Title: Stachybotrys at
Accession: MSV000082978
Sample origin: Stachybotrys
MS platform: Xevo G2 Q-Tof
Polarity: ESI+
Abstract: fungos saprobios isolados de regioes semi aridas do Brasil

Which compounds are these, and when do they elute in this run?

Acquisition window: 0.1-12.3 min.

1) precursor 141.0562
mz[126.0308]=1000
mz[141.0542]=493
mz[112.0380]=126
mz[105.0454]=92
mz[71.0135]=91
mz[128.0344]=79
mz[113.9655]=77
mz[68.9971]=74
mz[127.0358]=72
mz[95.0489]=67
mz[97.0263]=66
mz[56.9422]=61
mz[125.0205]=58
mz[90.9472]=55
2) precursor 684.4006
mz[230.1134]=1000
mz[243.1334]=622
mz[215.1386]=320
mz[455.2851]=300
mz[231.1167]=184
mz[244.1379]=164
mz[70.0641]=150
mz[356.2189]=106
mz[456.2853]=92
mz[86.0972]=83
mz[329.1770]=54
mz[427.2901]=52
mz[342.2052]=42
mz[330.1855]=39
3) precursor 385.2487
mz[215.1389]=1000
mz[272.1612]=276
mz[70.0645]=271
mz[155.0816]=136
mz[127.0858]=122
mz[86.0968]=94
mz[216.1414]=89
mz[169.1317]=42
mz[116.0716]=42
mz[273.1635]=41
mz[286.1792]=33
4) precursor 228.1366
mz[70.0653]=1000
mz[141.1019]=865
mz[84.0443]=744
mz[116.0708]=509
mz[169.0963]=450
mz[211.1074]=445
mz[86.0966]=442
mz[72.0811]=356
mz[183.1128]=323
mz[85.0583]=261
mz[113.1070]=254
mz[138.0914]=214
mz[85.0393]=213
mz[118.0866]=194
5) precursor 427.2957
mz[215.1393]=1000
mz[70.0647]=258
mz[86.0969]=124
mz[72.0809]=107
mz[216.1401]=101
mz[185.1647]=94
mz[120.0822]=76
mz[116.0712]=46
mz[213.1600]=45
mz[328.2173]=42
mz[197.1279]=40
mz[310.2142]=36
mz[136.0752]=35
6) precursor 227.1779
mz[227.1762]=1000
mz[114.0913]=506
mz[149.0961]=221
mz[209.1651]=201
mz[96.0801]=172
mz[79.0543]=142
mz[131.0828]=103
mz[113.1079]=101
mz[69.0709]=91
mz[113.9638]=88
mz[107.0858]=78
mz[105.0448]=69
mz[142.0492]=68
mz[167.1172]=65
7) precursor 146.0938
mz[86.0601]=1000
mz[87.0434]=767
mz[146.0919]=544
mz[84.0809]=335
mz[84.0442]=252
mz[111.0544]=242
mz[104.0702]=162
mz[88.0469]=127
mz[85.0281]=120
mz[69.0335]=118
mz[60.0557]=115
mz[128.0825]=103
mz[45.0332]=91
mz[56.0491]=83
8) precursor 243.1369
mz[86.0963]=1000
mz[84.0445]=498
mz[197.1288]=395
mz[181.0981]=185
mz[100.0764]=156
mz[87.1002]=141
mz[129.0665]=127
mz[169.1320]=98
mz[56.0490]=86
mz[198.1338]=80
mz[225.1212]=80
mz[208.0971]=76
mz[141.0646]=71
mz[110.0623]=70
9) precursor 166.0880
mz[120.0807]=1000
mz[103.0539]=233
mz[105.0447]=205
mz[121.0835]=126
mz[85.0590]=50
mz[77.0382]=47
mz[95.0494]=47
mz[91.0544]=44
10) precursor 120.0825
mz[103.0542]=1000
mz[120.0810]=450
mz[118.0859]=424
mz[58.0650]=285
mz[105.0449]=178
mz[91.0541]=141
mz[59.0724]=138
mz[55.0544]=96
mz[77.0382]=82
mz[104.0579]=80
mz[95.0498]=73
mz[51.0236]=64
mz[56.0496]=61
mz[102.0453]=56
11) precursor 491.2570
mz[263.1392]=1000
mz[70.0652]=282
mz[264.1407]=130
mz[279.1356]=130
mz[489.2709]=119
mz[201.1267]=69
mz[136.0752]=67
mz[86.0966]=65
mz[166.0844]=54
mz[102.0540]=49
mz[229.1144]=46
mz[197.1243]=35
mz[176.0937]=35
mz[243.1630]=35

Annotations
1 (141.0562): C7H9O3+; most likely C7H8O3 as [M+H]+. No structure assigned. RT 1.7 min.
Ranked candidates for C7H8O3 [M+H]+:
- Ethyl maltol, CCc1occc(=O)c1O: 0.34
- 5-ethyl-4-hydroxypyran-2-one, CCc1coc(=O)cc1O: 0.08
- CCc1c(O)occc1=O (in silico): 0.03
- other: 0.55
2 (684.4006): C31H54N7O10+; most likely C31H53N7O10 as [M+H]+. No structure assigned. Likely class: Carboxylic acids and derivatives. RT 1.8 min.
3 (385.2487): C18H33N4O5+; most likely C18H32N4O5 as [M+H]+. No structure assigned. Likely class: Polypeptides. RT 1.3 min.
Ranked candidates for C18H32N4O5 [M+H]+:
- CCC(C)C(N)C(=O)NCC(=O)N1CCCC1C(=O)NC(C(=O)O)C(C)C (in silico): 0.11
- CC(C)CC(N)C(=O)NCC(=O)N1CCCC1C(=O)NC(C(=O)O)C(C)C (in silico): 0.11
- other: 0.78
4 (228.1366): C10H18N3O3+; most likely C10H17N3O3 as [M+H]+. No structure assigned. RT 1.2 min.
Ranked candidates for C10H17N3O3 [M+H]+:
- CC(C)CC1NC(=O)C(CC(N)=O)NC1=O: 0.19
- Cordycedipeptide A, CCC(C)C1NC(=O)C(CC(N)=O)NC1=O: 0.11
- other: 0.70
5 (427.2957): C21H39N4O5+; most likely C21H38N4O5 as [M+H]+. No structure assigned. Likely class: Polypeptides. RT 1.8 min.
Ranked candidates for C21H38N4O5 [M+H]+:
- CC(C)CC(NC(=O)C(N)C(C)C)C(=O)N1CCCC1C(=O)NC(C(=O)O)C(C)C: 0.15
- CCC(C)C(NC(=O)C(N)C(C)C)C(=O)N1CCCC1C(=O)NC(C(=O)O)C(C)C (in silico): 0.07
- other: 0.78
6 (227.1779): Ion formula probably C12H23N2O2+. RT 1.9 min.
7 (146.0938): [M+H]+ of C5H11N3O2. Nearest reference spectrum 4-guanidinobutanoic acid, C(=N)(N)NCCCC(=O)O; the fit is partial, so an isomer is as likely. Class: Carboxylic acids and derivatives. RT 0.9 min.
8 (243.1369): Fragments: 197.1288 C10H17N2O2+, 100.0764 C5H10NO+, 86.0963 C5H12N+, 84.0445 C4H6NO+. C11H19N2O4+; most likely C11H18N2O4 as [M+H]+. No structure assigned. RT 1.4 min.
9 (166.0880): [M+H]+ of C9H11NO2. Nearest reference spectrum Phenylalanine, NC(Cc1ccccc1)C(=O)O; the fit is partial, so an isomer is as likely. RT 1.0 min.
10 (120.0825): Assigned ions: 103.0542 C8H7+, 91.0541 C7H7+, 55.0544 C4H7+. The ion is C8H10N+. Possibly formed in the source. RT 1.1 min.
11 (491.2570): C24H35N4O7+; most likely C24H34N4O7 as [M+H]+. No structure assigned. Likely class: Carboxylic acids and derivatives. RT 1.8 min.
Ranked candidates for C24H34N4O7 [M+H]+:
- CC(C)C(N)C(=O)NC(CCC(=O)O)C(=O)N1CCCC1C(=O)NC(Cc1ccccc1)C(=O)O (in silico): 0.09
- CC(C)C(NC(=O)C(N)CCC(=O)O)C(=O)N1CCCC1C(=O)NC(Cc1ccccc1)C(=O)O (in silico): 0.04
- other: 0.87
